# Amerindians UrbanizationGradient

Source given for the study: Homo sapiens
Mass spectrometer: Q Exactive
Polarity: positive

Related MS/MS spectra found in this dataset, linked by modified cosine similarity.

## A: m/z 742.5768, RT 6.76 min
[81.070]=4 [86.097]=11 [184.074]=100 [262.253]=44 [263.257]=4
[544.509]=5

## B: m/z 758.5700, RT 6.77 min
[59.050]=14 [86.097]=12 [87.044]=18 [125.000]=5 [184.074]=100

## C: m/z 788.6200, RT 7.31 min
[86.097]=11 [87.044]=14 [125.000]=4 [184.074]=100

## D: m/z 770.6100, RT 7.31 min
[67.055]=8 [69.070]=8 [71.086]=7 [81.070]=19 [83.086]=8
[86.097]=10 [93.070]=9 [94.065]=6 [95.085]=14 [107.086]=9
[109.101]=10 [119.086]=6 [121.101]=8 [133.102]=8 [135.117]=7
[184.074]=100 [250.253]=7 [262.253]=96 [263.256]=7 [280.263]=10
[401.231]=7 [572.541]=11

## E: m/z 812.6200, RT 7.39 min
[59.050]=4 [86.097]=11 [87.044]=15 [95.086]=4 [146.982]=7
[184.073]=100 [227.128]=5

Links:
B to E: +54.050, +C4H6
C to E: +24.000, +C2
A to C: +46.043, +C2H6O
A to D: +28.033, +C2H4

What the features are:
B: Fragment formulas: 184.074 C5H15NO4P+, 87.044 C4H7O2+, 86.097 C5H12N+, 59.050 C3H7O+. [M+H]+ of PC 34:2, C42H80NO8P (rule-based lipid annotation).
E: Fragment formulas: 184.073 C5H15NO4P+, 87.044 C4H7O2+. [M+H]+ of PC 38:3, C46H86NO8P.
C: Fragments are those of a phosphatidylcholine. Mass fits PC 36:1, C44H86NO8P, as [M+H]+.
A: Level 3: PC O-34:3 | C42H80NO7P | [M+H]+.
D: Level 3: PC O-36:3 | C44H84NO7P | [M+H]+.
